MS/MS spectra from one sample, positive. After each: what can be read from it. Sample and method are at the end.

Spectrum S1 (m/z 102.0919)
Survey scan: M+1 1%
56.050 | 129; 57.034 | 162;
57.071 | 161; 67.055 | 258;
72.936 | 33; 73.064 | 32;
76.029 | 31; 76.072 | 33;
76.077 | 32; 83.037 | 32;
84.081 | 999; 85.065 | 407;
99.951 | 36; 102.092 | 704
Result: The ion is C5H12NO+. Confidence 1.00. It comes off at 4.4 min.
Peak assignments: 56.050 = C3H6N+ | 57.034 = C3H5O+ | 57.071 = C4H9+ | 67.055 = C5H7+ | 84.081 = C5H10N+ | 85.065 = C5H9O+ | 102.092 = precursor

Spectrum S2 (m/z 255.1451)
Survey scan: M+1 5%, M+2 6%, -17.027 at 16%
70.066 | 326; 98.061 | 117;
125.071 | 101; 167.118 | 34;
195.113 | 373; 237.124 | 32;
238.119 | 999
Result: Ion C11H19N4O3+, likely [M+H]+ of C11H18N4O3; structure open. Confidence 0.81. It comes off at 5.1 min.
Chance of each structure for C11H18N4O3 [M+H]+: NC(=O)NCCCC1NC(=O)C2CCCN2C1=O (in silico), p=0.20 | other, p=0.80
Peak assignments: 70.066 = C4H8N+ | 98.061 = C5H8NO+ | 125.071 = C6H9N2O+ | 195.113 = C10H15N2O2+ | 238.119 = C11H16N3O3+

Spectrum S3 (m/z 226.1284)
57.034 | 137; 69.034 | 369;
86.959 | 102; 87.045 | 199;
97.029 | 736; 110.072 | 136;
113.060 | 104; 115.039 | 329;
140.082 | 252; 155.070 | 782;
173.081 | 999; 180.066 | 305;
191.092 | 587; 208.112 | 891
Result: Ion C8H20NO6+, likely [M+NH4]+ of C8H16O6; structure open. Confidence 0.96. It comes off at 5.2 min.
Peak assignments: 57.034 = C3H5O+ | 69.034 = C4H5O+ | 87.045 = C4H7O2+ | 97.029 = C5H5O2+ | 113.060 = C6H9O2+ | 115.039 = C5H7O3+ | 155.070 = C8H11O3+ | 173.081 = C8H13O4+ | 191.092 = C8H15O5+

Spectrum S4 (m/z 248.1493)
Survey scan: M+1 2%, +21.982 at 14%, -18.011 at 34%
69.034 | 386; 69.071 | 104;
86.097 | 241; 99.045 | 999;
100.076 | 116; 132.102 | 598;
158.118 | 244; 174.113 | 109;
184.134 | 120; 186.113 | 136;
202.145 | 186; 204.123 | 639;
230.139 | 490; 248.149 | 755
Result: Ion C11H22NO5+, likely [M+H]+ of C11H21NO5; structure open. Confidence 0.97. It comes off at 5.5 min.
Peak assignments: 69.034 = C4H5O+ | 69.071 = C5H9+ | 86.097 = C5H12N+ | 99.045 = C5H7O2+ | 100.076 = C5H10NO+ | 132.102 = C6H14NO2+ | 158.118 = C8H16NO2+ | 174.113 = C8H16NO3+ | 184.134 = C10H18NO2+ | 186.113 = C9H16NO3+ | 202.145 = C10H20NO3+ | 204.123 = C9H18NO4+ | 230.139 = C11H20NO4+ | 248.149 = precursor

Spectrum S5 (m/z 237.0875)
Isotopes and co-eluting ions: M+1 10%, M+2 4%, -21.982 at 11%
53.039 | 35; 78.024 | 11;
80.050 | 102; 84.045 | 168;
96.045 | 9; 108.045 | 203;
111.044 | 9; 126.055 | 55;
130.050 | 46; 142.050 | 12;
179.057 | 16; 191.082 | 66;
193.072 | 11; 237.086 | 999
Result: The ion is C11H13N2O4+. Likely class: Carboxylic acids and derivatives. Confidence 0.99. It comes off at 5.5 min.
Peak assignments: 53.039 = C4H5+ | 80.050 = C5H6N+ | 84.045 = C4H6NO+ | 96.045 = C5H6NO+ | 108.045 = C6H6NO+ | 111.044 = C6H7O2+ | 126.055 = C6H8NO2+ | 130.050 = C5H8NO3+ | 142.050 = C6H8NO3+ | 191.082 = C10H11N2O2+ | 237.086 = precursor

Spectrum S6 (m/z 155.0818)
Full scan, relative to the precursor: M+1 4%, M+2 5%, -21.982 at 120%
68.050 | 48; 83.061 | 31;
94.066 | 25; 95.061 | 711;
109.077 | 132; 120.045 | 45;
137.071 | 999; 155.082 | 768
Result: Ion C7H11N2O2+, likely [M+H]+ of C7H10N2O2; structure open. Confidence 0.99. It comes off at 5.6 min.
Chance of each structure for C7H10N2O2 [M+H]+: 3-(1-methylimidazol-4-yl)propanoic acid, Cn1cnc(CCC(=O)O)c1, p=0.23 | other, p=0.77
Peak assignments: 68.050 = C4H6N+ | 95.061 = C5H7N2+ | 109.077 = C6H9N2+ | 120.045 = C7H6NO+ | 137.071 = C7H9N2O+ | 155.082 = precursor

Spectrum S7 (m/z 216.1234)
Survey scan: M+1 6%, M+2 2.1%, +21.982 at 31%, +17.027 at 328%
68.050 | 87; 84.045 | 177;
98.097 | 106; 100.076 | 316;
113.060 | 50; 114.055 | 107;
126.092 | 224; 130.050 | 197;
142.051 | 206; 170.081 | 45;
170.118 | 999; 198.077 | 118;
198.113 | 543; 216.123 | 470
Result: Ion C10H18NO4+, likely [M+H]+ of C10H17NO4; structure open. Likely class: Carboxylic acids and derivatives. Confidence 0.90. It comes off at 5.6 min.
Peak assignments: 68.050 = C4H6N+ | 84.045 = C4H6NO+ | 98.097 = C6H12N+ | 100.076 = C5H10NO+ | 113.060 = C6H9O2+ | 114.055 = C5H8NO2+ | 126.092 = C7H12NO+ | 130.050 = C5H8NO3+ | 142.051 = C6H8NO3+ | 170.081 = C8H12NO3+ | 170.118 = C9H16NO2+ | 198.113 = C10H16NO3+ | 216.123 = precursor

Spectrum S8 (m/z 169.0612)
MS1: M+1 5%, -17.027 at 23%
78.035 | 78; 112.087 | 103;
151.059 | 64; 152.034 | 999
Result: The ion is C7H9N2O3+. Confidence 0.99. It comes off at 5.6 min.
Chance of each structure for C7H8N2O3 [M+H]+: 3-hydrazinyl-4-hydroxybenzoic acid, NNc1cc(C(=O)O)ccc1O, p=0.16 | 5-hydrazinyl-2-hydroxybenzoic acid, NNc1ccc(O)c(C(=O)O)c1, p=0.05 | NNc1c(O)cccc1C(=O)O (in silico), p=0.04 | 3-hydrazinyl-2-hydroxybenzoic acid, NNc1cccc(C(=O)O)c1O, p=0.04 | other, p=0.71
Peak assignments: 78.035 = C5H4N+ | 152.034 = C7H6NO3+

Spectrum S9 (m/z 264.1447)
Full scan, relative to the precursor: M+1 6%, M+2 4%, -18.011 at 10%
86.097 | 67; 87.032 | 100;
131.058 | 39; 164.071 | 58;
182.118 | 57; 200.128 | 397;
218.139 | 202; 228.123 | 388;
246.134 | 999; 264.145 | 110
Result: Ion C11H22NO6+, likely [M+H]+ of C11H21NO6; structure open. Confidence 0.97. It comes off at 5.8 min.
Chance of each structure for C11H21NO6 [M+H]+: CC(C)CC(NCC(=O)C(O)C(O)CO)C(=O)O, p=0.19 | CC(C)CC(NCC1(O)OCC(O)C1O)C(=O)O (in silico), p=0.11 | CCC(C)C(NCC(=O)C(O)C(O)CO)C(=O)O, p=0.04 | other, p=0.66
Peak assignments: 86.097 = C5H12N+ | 164.071 = C9H10NO2+ | 182.118 = C10H16NO2+ | 200.128 = C10H18NO3+ | 218.139 = C10H20NO4+ | 228.123 = C11H18NO4+ | 246.134 = C11H20NO5+ | 264.145 = precursor

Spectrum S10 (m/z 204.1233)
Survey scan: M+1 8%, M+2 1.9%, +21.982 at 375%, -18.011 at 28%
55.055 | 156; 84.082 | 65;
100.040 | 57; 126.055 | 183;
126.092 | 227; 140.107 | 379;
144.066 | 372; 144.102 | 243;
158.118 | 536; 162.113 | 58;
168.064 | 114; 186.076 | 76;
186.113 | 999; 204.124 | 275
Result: The ion is C9H18NO4+. Likely class: Carboxylic acids and derivatives. Confidence 1.00. It comes off at 5.9 min.
Peak assignments: 55.055 = C4H7+ | 84.082 = C5H10N+ | 100.040 = C4H6NO2+ | 126.055 = C6H8NO2+ | 126.092 = C7H12NO+ | 140.107 = C8H14NO+ | 144.066 = C6H10NO3+ | 144.102 = C7H14NO2+ | 158.118 = C8H16NO2+ | 162.113 = C7H16NO3+ | 186.113 = C9H16NO3+ | 204.124 = precursor

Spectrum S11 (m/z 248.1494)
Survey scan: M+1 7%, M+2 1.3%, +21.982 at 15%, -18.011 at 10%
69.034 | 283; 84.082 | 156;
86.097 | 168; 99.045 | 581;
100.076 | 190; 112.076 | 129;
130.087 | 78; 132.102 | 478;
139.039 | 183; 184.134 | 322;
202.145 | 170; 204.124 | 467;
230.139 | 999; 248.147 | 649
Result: Not annotated. It comes off at 6.1 min.

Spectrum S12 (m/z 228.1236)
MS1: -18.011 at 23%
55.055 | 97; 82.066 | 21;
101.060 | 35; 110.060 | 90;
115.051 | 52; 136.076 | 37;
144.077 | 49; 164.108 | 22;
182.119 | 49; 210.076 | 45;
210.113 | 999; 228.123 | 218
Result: Ion C11H18NO4+, likely [M+H]+ of C11H17NO4; structure open. Confidence 0.92. It comes off at 6.3 min.
Peak assignments: 55.055 = C4H7+ | 110.060 = C6H8NO+ | 182.119 = C10H16NO2+ | 210.113 = C11H16NO3+ | 228.123 = precursor

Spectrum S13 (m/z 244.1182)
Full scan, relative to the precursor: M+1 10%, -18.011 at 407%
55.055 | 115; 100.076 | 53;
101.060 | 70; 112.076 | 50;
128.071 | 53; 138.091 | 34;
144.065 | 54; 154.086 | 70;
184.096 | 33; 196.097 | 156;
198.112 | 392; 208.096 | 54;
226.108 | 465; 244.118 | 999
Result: The ion is C11H18NO5+. Confidence 0.95. It comes off at 6.4 min.
Peak assignments: 55.055 = C4H7+ | 100.076 = C5H10NO+ | 101.060 = C5H9O2+ | 112.076 = C6H10NO+ | 128.071 = C6H10NO2+ | 138.091 = C8H12NO+ | 144.065 = C6H10NO3+ | 154.086 = C8H12NO2+ | 184.096 = C9H14NO3+ | 196.097 = C10H14NO3+ | 198.112 = C10H16NO3+ | 208.096 = C11H14NO3+ | 226.108 = C11H16NO4+ | 244.118 = precursor

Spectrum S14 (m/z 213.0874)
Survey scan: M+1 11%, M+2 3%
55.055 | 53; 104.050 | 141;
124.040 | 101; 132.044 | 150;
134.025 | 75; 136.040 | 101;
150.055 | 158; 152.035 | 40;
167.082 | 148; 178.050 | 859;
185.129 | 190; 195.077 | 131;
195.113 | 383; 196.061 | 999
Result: The ion is C9H13N2O4+. Confidence 1.00. It comes off at 6.4 min.
Peak assignments: 55.055 = C4H7+ | 104.050 = C7H6N+ | 124.040 = C6H6NO2+ | 132.044 = C8H6NO+ | 134.025 = C7H4NO2+ | 136.040 = C7H6NO2+ | 150.055 = C8H8NO2+ | 167.082 = C8H11N2O2+ | 178.050 = C9H8NO3+ | 195.077 = C9H11N2O3+ | 196.061 = C9H10NO4+

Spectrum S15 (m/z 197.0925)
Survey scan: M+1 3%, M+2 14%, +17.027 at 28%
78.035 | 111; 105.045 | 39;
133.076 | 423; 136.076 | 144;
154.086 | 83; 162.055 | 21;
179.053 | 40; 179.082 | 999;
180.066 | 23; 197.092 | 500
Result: The ion is C9H13N2O3+. Confidence 0.98. It comes off at 6.6 min.
Chance of each structure for C9H12N2O3 [M+H]+: 4-(1H-pyrrole-2-carbonylamino)butanoic acid, O=C(O)CCCNC(=O)c1ccc[nH]1, p=0.18 | other, p=0.82
Peak assignments: 78.035 = C5H4N+ | 133.076 = C8H9N2+ | 136.076 = C8H10NO+ | 154.086 = C8H12NO2+ | 179.082 = C9H11N2O2+ | 197.092 = precursor

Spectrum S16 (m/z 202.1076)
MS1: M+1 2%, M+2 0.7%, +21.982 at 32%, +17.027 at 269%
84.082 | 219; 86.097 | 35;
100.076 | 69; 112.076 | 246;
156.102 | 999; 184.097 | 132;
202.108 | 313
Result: The ion is C9H16NO4+. Likely class: Carboxylic acids and derivatives. Confidence 0.99. It comes off at 6.6 min.
Peak assignments: 84.082 = C5H10N+ | 100.076 = C5H10NO+ | 112.076 = C6H10NO+ | 156.102 = C8H14NO2+ | 184.097 = C9H14NO3+ | 202.108 = precursor

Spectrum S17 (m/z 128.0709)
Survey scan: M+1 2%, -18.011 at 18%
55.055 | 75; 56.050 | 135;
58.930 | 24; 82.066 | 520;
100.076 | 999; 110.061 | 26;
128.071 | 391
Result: The ion is C6H10NO2+. Confidence 1.00. It comes off at 6.6 min.
Peak assignments: 55.055 = C4H7+ | 56.050 = C3H6N+ | 82.066 = C5H8N+ | 100.076 = C5H10NO+ | 128.071 = precursor

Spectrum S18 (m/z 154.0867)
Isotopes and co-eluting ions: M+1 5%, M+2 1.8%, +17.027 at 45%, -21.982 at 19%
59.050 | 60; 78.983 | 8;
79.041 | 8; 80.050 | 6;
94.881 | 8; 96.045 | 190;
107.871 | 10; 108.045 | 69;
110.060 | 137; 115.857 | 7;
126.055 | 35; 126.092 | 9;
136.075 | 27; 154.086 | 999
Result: The ion is C8H12NO2+. Confidence 1.00. It comes off at 6.6 min.
Peak assignments: 59.050 = C3H7O+ | 96.045 = C5H6NO+ | 108.045 = C6H6NO+ | 110.060 = C6H8NO+ | 126.055 = C6H8NO2+ | 126.092 = C7H12NO+ | 136.075 = C8H10NO+ | 154.086 = precursor

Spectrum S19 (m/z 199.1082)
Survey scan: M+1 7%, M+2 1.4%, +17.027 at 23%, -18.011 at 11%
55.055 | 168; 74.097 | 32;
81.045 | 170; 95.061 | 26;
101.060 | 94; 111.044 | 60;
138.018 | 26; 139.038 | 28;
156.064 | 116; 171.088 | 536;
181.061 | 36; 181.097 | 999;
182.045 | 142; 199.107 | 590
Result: The ion is C9H15N2O3+. Confidence 0.91. It comes off at 6.7 min.
Peak assignments: 55.055 = C4H7+ | 81.045 = C4H5N2+ | 101.060 = C5H9O2+ | 111.044 = C6H7O2+ | 181.097 = C9H13N2O2+ | 199.107 = precursor

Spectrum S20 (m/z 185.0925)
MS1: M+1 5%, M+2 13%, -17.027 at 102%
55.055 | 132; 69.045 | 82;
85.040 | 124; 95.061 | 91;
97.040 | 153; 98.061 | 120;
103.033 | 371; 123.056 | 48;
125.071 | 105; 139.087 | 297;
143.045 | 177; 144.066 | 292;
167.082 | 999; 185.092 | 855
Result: The ion is C8H13N2O3+. Confidence 0.99. It comes off at 6.7 min.
Peak assignments: 55.055 = C4H7+ | 69.045 = C3H5N2+ | 85.040 = C3H5N2O+ | 95.061 = C5H7N2+ | 97.040 = C4H5N2O+ | 98.061 = C5H8NO+ | 123.056 = C6H7N2O+ | 125.071 = C6H9N2O+ | 139.087 = C7H11N2O+ | 143.045 = C5H7N2O3+ | 144.066 = C6H10NO3+ | 167.082 = C8H11N2O2+ | 185.092 = precursor

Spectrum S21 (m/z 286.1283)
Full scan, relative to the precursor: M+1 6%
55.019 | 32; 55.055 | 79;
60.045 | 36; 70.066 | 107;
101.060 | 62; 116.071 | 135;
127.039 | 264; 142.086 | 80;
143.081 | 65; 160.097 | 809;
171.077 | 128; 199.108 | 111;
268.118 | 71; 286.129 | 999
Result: Formula C13H19NO6 ([M+H]+), rings plus double bonds: 5. No structure assigned. It comes off at 6.8 min.
Peak assignments: 55.055 = C4H7+ | 60.045 = C2H6NO+ | 70.066 = C4H8N+ | 101.060 = C5H9O2+ | 116.071 = C5H10NO2+ | 127.039 = C6H7O3+ | 142.086 = C7H12NO2+ | 160.097 = C7H14NO3+ | 268.118 = C13H18NO5+ | 286.129 = precursor

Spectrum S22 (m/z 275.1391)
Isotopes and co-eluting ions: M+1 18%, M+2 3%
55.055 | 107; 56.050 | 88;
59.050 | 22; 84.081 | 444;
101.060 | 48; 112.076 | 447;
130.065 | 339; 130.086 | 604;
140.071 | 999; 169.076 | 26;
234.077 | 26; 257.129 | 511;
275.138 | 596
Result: Ion C15H19N2O3+, likely [M+H]+ of C15H18N2O3; structure open. Confidence 0.95. It comes off at 6.8 min.
Chance of each structure for C15H18N2O3 [M+H]+: O=C(O)CCCCNCC(=O)c1c[nH]c2ccccc12 (in silico), p=0.10 | other, p=0.90
Peak assignments: 55.055 = C4H7+ | 56.050 = C3H6N+ | 84.081 = C5H10N+ | 101.060 = C5H9O2+ | 112.076 = C6H10NO+ | 130.065 = C9H8N+ | 130.086 = C6H12NO2+ | 140.071 = C7H10NO2+ | 257.129 = C15H17N2O2+ | 275.138 = precursor

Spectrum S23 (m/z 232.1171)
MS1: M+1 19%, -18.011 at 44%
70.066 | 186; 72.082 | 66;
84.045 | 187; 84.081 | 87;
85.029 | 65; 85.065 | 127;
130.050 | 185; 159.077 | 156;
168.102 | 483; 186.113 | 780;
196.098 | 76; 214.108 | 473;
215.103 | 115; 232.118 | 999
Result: The ion is C10H18NO5+. Likely class: Carboxylic acids and derivatives. Confidence 1.00. It comes off at 7.0 min.
Peak assignments: 70.066 = C4H8N+ | 72.082 = C4H10N+ | 84.045 = C4H6NO+ | 84.081 = C5H10N+ | 85.029 = C4H5O2+ | 85.065 = C5H9O+ | 130.050 = C5H8NO3+ | 168.102 = C9H14NO2+ | 186.113 = C9H16NO3+ | 196.098 = C10H14NO3+ | 214.108 = C10H16NO4+ | 232.118 = precursor

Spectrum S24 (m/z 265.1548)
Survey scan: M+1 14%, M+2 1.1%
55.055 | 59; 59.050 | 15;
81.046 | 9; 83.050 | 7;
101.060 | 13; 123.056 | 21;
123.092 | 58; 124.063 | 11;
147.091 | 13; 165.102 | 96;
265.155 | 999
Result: The ion is C14H21N2O3+. Confidence 0.97. It comes off at 7.0 min.
Peak assignments: 55.055 = C4H7+ | 59.050 = C3H7O+ | 81.046 = C4H5N2+ | 83.050 = C5H7O+ | 101.060 = C5H9O2+ | 123.056 = C6H7N2O+ | 123.092 = C7H11N2+ | 124.063 = C6H8N2O+• | 147.091 = C9H11N2+ | 165.102 = C9H13N2O+ | 265.155 = precursor

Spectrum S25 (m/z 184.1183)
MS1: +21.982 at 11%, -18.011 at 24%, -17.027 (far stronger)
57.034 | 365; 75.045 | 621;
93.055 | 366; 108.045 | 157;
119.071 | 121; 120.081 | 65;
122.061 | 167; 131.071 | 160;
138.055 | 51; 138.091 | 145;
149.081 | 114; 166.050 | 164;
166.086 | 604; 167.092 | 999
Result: Ion C6H18NO5+, likely [M+NH4]+ of C6H14O5; structure open. Likely class: Glycerolipids. Confidence 0.93. It comes off at 7.1 min.
Chance of each structure for C6H14O5 [M+NH4]+: Diglycerol, OCC(O)COCC(O)CO, p=0.48 | other, p=0.52
Peak assignments: 57.034 = C3H5O+ | 75.045 = C3H7O2+ | 93.055 = C3H9O3+ | 119.071 = C5H11O3+ | 131.071 = C6H11O3+ | 149.081 = C6H13O4+ | 167.092 = C6H15O5+

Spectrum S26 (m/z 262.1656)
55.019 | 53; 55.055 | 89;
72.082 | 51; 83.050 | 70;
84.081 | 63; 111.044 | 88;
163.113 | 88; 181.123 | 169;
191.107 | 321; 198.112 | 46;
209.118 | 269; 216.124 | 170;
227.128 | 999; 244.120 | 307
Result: Ion C12H24NO5+, likely [M+NH4]+ of C12H20O5; structure open. Confidence 0.91. It comes off at 7.2 min.
Peak assignments: 55.019 = C3H3O+ | 55.055 = C4H7+ | 83.050 = C5H7O+ | 111.044 = C6H7O2+ | 163.113 = C11H15O+ | 181.123 = C11H17O2+ | 191.107 = C12H15O2+ | 198.112 = C10H16NO3+ | 209.118 = C12H17O3+ | 216.124 = C10H18NO4+ | 227.128 = C12H19O4+

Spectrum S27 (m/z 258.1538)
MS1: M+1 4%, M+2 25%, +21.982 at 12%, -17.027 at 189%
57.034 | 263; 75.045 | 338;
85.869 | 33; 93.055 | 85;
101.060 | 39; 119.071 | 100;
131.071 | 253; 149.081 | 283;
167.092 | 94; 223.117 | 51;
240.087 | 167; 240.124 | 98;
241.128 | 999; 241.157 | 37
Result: Ion C9H24NO7+, likely [M+NH4]+ of C9H20O7; structure open. Likely class: Glycerolipids. Confidence 0.99. It comes off at 7.2 min.
Chance of each structure for C9H20O7 [M+NH4]+: OCC(O)COCC(O)COCC(O)CO, p=0.30 | OCC(O)COCC(CO)OCC(O)CO, p=0.04 | other, p=0.66
Peak assignments: 57.034 = C3H5O+ | 75.045 = C3H7O2+ | 93.055 = C3H9O3+ | 119.071 = C5H11O3+ | 131.071 = C6H11O3+ | 149.081 = C6H13O4+ | 167.092 = C6H15O5+ | 223.117 = C9H19O6+ | 241.128 = C9H21O7+

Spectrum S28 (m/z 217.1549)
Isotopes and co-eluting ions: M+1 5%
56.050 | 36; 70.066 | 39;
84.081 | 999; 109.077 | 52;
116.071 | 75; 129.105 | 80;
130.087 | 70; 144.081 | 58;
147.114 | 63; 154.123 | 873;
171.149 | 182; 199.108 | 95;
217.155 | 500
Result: Ion C10H21N2O3+, likely [M+H]+ of C10H20N2O3; structure open. Likely class: Carboxylic acids and derivatives. Confidence 0.96. It comes off at 7.3 min.
Peak assignments: 84.081 = C5H10N+ | 109.077 = C6H9N2+ | 116.071 = C5H10NO2+ | 130.087 = C6H12NO2+ | 147.114 = C6H15N2O2+ | 154.123 = C9H16NO+ | 171.149 = C9H19N2O+ | 217.155 = precursor

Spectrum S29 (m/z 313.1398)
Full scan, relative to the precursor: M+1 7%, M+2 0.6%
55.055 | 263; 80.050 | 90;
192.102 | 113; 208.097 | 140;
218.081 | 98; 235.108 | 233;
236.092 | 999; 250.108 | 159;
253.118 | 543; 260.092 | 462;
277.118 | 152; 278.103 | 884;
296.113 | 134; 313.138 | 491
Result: Ion C14H21N2O6+, likely [M+H]+ of C14H20N2O6; structure open. Confidence 0.82. It comes off at 7.4 min.
Peak assignments: 55.055 = C4H7+ | 80.050 = C5H6N+ | 192.102 = C11H14NO2+ | 208.097 = C11H14NO3+ | 218.081 = C12H12NO3+ | 235.108 = C12H15N2O3+ | 236.092 = C12H14NO4+ | 250.108 = C13H16NO4+ | 253.118 = C12H17N2O4+ | 260.092 = C14H14NO4+ | 277.118 = C14H17N2O4+ | 278.103 = C14H16NO5+ | 296.113 = C14H18NO6+ | 313.138 = precursor

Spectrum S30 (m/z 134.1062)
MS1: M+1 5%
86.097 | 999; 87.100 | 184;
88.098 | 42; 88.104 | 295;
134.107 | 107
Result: Unknown. It comes off at 7.6 min.

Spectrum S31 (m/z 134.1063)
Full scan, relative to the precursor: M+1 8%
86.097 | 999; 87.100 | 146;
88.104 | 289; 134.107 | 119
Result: Unknown. It comes off at 7.7 min.

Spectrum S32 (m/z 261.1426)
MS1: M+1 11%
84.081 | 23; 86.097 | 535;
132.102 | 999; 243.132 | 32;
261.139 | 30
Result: Ion C11H21N2O5+, likely [M+H]+ of C11H20N2O5; structure open. Likely class: Carboxylic acids and derivatives. Confidence 0.95. It comes off at 7.8 min.
Chance of each structure for C11H20N2O5 [M+H]+: gamma-Glutamylleucine, CC(C)CC(NC(=O)CCC(N)C(=O)O)C(=O)O, p=0.22 | gamma-Glu-Ile, CCC(C)C(NC(=O)CCC(N)C(=O)O)C(=O)O, p=0.09 | 2-[[(4S)-4-amino-4-carboxybutanoyl]amino]hexanoic acid, CCCCC(NC(=O)CCC(N)C(=O)O)C(=O)O, p=0.05 | Glu-Leu, CC(C)CC(NC(=O)C(N)CCC(=O)O)C(=O)O, p=0.04 | other, p=0.60
Peak assignments: 86.097 = C5H12N+ | 132.102 = C6H14NO2+

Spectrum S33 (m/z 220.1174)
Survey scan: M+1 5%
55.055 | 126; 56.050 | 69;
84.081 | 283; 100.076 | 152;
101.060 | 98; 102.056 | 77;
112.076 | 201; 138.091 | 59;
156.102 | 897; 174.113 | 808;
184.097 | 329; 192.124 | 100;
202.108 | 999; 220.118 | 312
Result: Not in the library, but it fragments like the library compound (CC(O)C(NC(C)C(O)O)C(=O)O) offset by +26.0157 = +C2H2. (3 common, 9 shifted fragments) Ion C9H18NO5+, neutral C9H17NO5. Likely change: C2H2 more (two carbons and a double bond). The link is tentative. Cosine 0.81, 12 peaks. It comes off at 7.8 min.
Peak assignments: 56.050 = C3H6N+ | 84.081 = C5H10N+ | 100.076 = C5H10NO+ | 102.056 = C4H8NO2+ | 112.076 = C6H10NO+ | 138.091 = C8H12NO+ | 156.102 = C8H14NO2+ | 174.113 = C8H16NO3+ | 184.097 = C9H14NO3+ | 202.108 = C9H16NO4+ | 220.118 = precursor

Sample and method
Organism: Homo sapiens
Acquired on: Thermo Q Exactive HF hybrid Orbitrap
Study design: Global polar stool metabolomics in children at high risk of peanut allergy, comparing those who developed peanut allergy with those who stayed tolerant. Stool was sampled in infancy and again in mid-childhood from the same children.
Run details: clinical group: peanut allergic; material: feces; chromatography: HILIC; SeQuant ZIC-pHILIC (150 x 2.1 mm,5um); allergic infant: Allergic 8 yrs
Data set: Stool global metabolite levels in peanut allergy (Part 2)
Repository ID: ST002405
